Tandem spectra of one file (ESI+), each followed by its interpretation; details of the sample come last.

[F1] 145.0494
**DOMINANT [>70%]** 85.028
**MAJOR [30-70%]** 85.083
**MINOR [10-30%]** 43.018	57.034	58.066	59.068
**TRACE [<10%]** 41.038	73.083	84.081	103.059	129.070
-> Composition C6H9O4+; not identified further. Estimated probability 0.95. Retention time: 918 s.
Peak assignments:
m/z 41.038 C3H5+
m/z 43.018 C2H3O+
m/z 57.034 C3H5O+
m/z 85.028 C4H5O2+

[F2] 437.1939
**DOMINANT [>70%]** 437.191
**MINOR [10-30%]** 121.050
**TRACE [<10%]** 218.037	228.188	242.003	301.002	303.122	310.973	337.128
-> No confident match or formula. Retention time: 977 s.

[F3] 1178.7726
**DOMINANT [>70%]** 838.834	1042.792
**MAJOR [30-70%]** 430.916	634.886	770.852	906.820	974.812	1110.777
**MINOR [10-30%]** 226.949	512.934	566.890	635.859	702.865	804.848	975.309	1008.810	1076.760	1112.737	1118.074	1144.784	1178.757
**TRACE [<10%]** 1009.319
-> Unknown. Retention time: 1063 s.

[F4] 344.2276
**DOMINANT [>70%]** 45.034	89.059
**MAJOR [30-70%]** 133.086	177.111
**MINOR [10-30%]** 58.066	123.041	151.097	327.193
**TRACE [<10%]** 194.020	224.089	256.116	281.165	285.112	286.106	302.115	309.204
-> Composition C14H34NO8+; not identified further. Estimated probability 0.99. Retention time: 1121 s.
Peak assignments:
m/z 45.034 C2H5O+
m/z 89.059 C4H9O2+
m/z 133.086 C6H13O3+
m/z 151.097 C6H15O4+
m/z 177.111 C8H17O4+

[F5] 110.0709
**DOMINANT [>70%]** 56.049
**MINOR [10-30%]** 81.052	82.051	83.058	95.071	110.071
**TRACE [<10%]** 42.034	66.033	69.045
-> Likely formula C5H7N3 ([M+H]+, ion C5H8N3+). Estimated probability 0.91. Retention time: 1740 s.
Structure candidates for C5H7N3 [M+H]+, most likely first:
2-(1H-imidazol-5-yl)ethenamine, NC=Cc1cnc[nH]1 (0.07)
3,4-diaminopyridine, N=c1cc[nH]cc1N (0.06)
5-ethenyl-1H-imidazol-4-amine, C=Cc1[nH]cnc1N (0.03)
none of these (0.84)
Peak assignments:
m/z 42.034 C2H4N+
m/z 56.049 C3H6N+
m/z 66.033 C4H4N+
m/z 69.045 C3H5N2+
m/z 110.071 C5H8N3+ precursor

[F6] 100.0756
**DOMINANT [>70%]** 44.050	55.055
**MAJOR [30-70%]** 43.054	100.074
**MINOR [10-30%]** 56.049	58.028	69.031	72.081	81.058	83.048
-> Likely formula C5H9NO ([M+H]+, ion C5H10NO+). Estimated probability 0.96. Retention time: 2074 s.
Peak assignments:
m/z 43.054 C3H7+
m/z 44.050 C2H6N+
m/z 55.055 C4H7+
m/z 56.049 C3H6N+
m/z 72.081 C4H10N+

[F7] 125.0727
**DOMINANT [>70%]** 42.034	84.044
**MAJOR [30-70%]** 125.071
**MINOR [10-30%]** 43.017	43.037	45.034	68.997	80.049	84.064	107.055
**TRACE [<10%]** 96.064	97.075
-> Composition C6H9N2O+; not identified further. Estimated probability 0.91. Retention time: 2463 s.
Peak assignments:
m/z 42.034 C2H4N+
m/z 45.034 C2H5O+
m/z 80.049 C5H6N+
m/z 84.044 C4H6NO+
m/z 125.071 C6H9N2O+ precursor

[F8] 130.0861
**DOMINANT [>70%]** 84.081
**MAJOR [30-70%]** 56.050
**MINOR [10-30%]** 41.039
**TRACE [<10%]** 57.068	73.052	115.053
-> Likely formula C6H11NO2 ([M+H]+, ion C6H12NO2+). Likely class: Carboxylic acids and derivatives. Estimated probability 0.97. Retention time: 2619 s.
Structure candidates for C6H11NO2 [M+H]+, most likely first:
Pipecolic acid, O=C(O)C1CCCCN1 (0.22)
2-iminohexanoic acid, CCCCC(=N)C(=O)O (0.04)
2-imino-3-methylpentanoic acid, CCC(C)C(=N)C(=O)O (0.04)
none of these (0.70)
Peak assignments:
m/z 41.039 C3H5+
m/z 56.050 C3H6N+
m/z 84.081 C5H10N+

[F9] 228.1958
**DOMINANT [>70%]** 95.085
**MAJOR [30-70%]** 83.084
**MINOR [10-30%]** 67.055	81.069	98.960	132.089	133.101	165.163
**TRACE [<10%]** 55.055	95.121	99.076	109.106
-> Composition C13H26NO2+; not identified further. Estimated probability 1.00. Retention time: 2785 s.
Peak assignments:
m/z 55.055 C4H7+
m/z 67.055 C5H7+
m/z 81.069 C6H9+
m/z 95.085 C7H11+
m/z 133.101 C10H13+
m/z 165.163 C12H21+

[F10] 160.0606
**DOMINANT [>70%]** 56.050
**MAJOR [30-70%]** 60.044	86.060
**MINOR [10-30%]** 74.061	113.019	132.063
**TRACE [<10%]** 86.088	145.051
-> Likely formula C6H9NO4 ([M+H]+, ion C6H10NO4+). Estimated probability 0.91. Retention time: 2993 s.
Structure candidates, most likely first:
2-(2-oxomorpholin-4-yl)acetic acid, O=C(O)CN1CCOC(=O)C1 as [M+H]+ (0.16)
N-(2-hydroxyethyl)iminodiacetic acid, O=C(O)CN(CCO)CC(=O)O as [M+H-H2O]+ (0.16)
4-(2-hydroxyethyl)morpholine-2,5-dione, O=C1CN(CCO)C(=O)CO1 as [M+H]+ (0.07)
none of these (0.61)
Peak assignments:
m/z 56.050 C3H6N+
m/z 60.044 C2H6NO+
m/z 86.060 C4H8NO+

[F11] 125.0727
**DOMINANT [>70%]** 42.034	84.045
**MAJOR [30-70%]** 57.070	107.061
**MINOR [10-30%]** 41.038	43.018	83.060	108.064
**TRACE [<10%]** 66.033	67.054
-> Composition C6H9N2O+; not identified further. Estimated probability 0.92. Retention time: 3261 s.
Peak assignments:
m/z 41.038 C3H5+
m/z 42.034 C2H4N+
m/z 43.018 C2H3O+
m/z 57.070 C4H9+
m/z 66.033 C4H4N+
m/z 67.054 C5H7+
m/z 83.060 C4H7N2+
m/z 84.045 C4H6NO+

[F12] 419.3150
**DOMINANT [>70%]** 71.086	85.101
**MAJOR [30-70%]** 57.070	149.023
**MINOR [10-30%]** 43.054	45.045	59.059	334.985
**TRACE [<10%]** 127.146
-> Putatively Bis(3,5,5-trimethylhexyl) phthalate (C26H42O4, [M+H]+): CC(CCOC(=O)c1ccccc1C(=O)OCCC(C)CC(C)(C)C)CC(C)(C)C A positional isomer or stereoisomer could give the same spectrum. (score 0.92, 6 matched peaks). Retention time: 3499 s.
Peak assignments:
m/z 43.054 C3H7+
m/z 57.070 C4H9+
m/z 71.086 C5H11+
m/z 85.101 C6H13+
m/z 149.023 C8H5O3+

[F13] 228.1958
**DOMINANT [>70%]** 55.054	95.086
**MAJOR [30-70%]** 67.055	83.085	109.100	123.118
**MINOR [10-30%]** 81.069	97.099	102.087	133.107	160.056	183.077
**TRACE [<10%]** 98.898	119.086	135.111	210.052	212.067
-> Composition C13H26NO2+; not identified further. Estimated probability 1.00. Retention time: 3573 s.
Peak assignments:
m/z 55.054 C4H7+
m/z 67.055 C5H7+
m/z 81.069 C6H9+
m/z 83.085 C6H11+
m/z 95.086 C7H11+
m/z 119.086 C9H11+
m/z 123.118 C9H15+

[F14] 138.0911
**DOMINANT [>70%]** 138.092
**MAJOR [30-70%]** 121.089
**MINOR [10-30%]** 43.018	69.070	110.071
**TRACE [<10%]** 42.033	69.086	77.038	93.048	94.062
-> Composition C8H12NO+; not identified further. Estimated probability 1.00. Retention time: 3609 s.
Structure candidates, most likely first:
1-hydroxy-3,4,5-trimethylpyridin-1-ium, Cc1c[n+](O)cc(C)c1C as [M]+ (0.12)
1-hydroxy-2,4,6-trimethylpyridin-1-ium, Cc1cc(C)[n+](O)c(C)c1 as [M]+ (0.12)
1-hydroxy-2,3,5-trimethylpyridin-1-ium, Cc1cc(C)c(C)[n+](O)c1 as [M]+ (0.04)
2,3,4-trimethyl-1-oxidopyridin-1-ium, Cc1cc[n+]([O-])c(C)c1C as [M+H]+ (0.03)
none of these (0.69)
Peak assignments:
m/z 42.033 C2H4N+
m/z 43.018 C2H3O+
m/z 69.070 C5H9+
m/z 77.038 C6H5+
m/z 121.089 C8H11N+•
m/z 138.092 C8H12NO+ precursor

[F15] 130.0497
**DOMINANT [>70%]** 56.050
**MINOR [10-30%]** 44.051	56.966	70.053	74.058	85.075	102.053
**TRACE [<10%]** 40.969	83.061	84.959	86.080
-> Composition C5H8NO3+; not identified further. Estimated probability 1.00. Retention time: 3800 s.
Structure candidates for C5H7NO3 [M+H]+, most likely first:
Pyroglutamic acid, O=C1CCC(C(=O)O)N1 (0.11)
none of these (0.89)
Peak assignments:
m/z 56.050 C3H6N+

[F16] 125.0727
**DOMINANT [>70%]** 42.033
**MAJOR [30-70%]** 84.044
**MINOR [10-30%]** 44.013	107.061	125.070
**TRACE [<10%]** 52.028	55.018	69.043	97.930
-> Composition C6H9N2O+; not identified further. Estimated probability 0.91. Retention time: 4156 s.
Peak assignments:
m/z 42.033 C2H4N+
m/z 44.013 CH2NO+
m/z 55.018 C3H3O+
m/z 84.044 C4H6NO+
m/z 125.070 C6H9N2O+ precursor

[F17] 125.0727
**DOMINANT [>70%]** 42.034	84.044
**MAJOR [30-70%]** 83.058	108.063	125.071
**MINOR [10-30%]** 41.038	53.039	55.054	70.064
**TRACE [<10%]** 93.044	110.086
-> Composition C6H9N2O+; not identified further. Estimated probability 0.91. Retention time: 4200 s.
Peak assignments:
m/z 41.038 C3H5+
m/z 42.034 C2H4N+
m/z 53.039 C4H5+
m/z 55.054 C4H7+
m/z 70.064 C4H8N+
m/z 84.044 C4H6NO+
m/z 93.044 C5H5N2+
m/z 125.071 C6H9N2O+ precursor

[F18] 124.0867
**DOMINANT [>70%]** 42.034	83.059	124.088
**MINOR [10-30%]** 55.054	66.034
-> Composition C6H10N3+; not identified further. Estimated probability 1.00. Retention time: 5661 s.
Peak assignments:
m/z 42.034 C2H4N+
m/z 55.054 C4H7+
m/z 66.034 C4H4N+
m/z 124.088 C6H10N3+ precursor

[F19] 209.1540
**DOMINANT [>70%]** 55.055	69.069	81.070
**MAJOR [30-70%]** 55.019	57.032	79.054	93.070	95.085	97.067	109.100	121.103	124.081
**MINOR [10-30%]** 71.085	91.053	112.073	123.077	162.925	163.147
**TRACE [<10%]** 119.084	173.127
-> Composition C13H21O2+; not identified further. Estimated probability 0.98. Retention time: 6126 s.
Peak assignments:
m/z 55.019 C3H3O+
m/z 55.055 C4H7+
m/z 69.069 C5H9+
m/z 71.085 C5H11+
m/z 79.054 C6H7+
m/z 81.070 C6H9+
m/z 91.053 C7H7+
m/z 93.070 C7H9+
m/z 95.085 C7H11+
m/z 109.100 C8H13+
m/z 163.147 C12H19+

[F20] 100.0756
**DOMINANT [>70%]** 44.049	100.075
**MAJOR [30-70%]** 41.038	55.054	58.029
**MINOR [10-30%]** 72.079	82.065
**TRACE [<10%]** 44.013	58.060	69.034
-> Composition C5H10NO+; not identified further. Estimated probability 1.00. Retention time: 6340 s.
Peak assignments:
m/z 41.038 C3H5+
m/z 44.013 CH2NO+
m/z 44.049 C2H6N+
m/z 55.054 C4H7+
m/z 58.029 C2H4NO+
m/z 69.034 C4H5O+
m/z 82.065 C5H8N+
m/z 100.075 C5H10NO+ precursor

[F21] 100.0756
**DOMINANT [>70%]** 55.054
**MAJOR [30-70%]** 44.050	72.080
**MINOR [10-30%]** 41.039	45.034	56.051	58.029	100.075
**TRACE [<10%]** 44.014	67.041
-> Likely formula C5H9NO ([M+H]+, ion C5H10NO+). Estimated probability 0.98. Retention time: 6342 s.
Peak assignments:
m/z 41.039 C3H5+
m/z 44.014 CH2NO+
m/z 44.050 C2H6N+
m/z 45.034 C2H5O+
m/z 55.054 C4H7+
m/z 58.029 C2H4NO+
m/z 100.075 C5H10NO+ precursor

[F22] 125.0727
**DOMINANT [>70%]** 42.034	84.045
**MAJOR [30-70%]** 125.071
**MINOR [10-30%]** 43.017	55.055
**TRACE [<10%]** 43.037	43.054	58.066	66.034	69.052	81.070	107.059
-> Composition C6H9N2O+; not identified further. Estimated probability 0.91. Retention time: 6371 s.
Peak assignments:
m/z 42.034 C2H4N+
m/z 43.017 C2H3O+
m/z 43.054 C3H7+
m/z 55.055 C4H7+
m/z 58.066 C3H8N+
m/z 66.034 C4H4N+
m/z 84.045 C4H6NO+
m/z 125.071 C6H9N2O+ precursor

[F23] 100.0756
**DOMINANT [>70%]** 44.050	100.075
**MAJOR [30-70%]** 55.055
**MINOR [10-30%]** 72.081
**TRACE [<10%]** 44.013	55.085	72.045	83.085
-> Likely formula C5H9NO ([M+H]+, ion C5H10NO+). Estimated probability 0.97. Retention time: 6382 s.
Peak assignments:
m/z 44.013 CH2NO+
m/z 44.050 C2H6N+
m/z 55.055 C4H7+
m/z 72.045 C3H6NO+
m/z 72.081 C4H10N+
m/z 100.075 C5H10NO+ precursor

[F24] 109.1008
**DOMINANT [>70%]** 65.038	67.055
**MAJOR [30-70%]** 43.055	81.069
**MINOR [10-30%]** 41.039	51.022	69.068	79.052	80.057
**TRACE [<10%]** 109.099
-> Composition C8H13+; not identified further. Estimated probability 0.99. Retention time: 6390 s.
Peak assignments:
m/z 41.039 C3H5+
m/z 43.055 C3H7+
m/z 51.022 C4H3+
m/z 65.038 C5H5+
m/z 67.055 C5H7+
m/z 81.069 C6H9+

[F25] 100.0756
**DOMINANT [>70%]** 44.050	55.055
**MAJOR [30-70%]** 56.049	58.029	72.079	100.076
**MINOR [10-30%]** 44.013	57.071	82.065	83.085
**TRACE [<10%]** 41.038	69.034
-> Composition C5H10NO+; not identified further. Estimated probability 1.00. Retention time: 6390 s.
Peak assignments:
m/z 44.013 CH2NO+
m/z 44.050 C2H6N+
m/z 55.055 C4H7+
m/z 56.049 C3H6N+
m/z 57.071 C4H9+
m/z 58.029 C2H4NO+
m/z 69.034 C4H5O+
m/z 82.065 C5H8N+
m/z 100.076 C5H10NO+ precursor

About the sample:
Organism: Homo sapiens
Instrument: 6545 Q-TOF LC/MS
Dose: 10 uL injection
Dataset: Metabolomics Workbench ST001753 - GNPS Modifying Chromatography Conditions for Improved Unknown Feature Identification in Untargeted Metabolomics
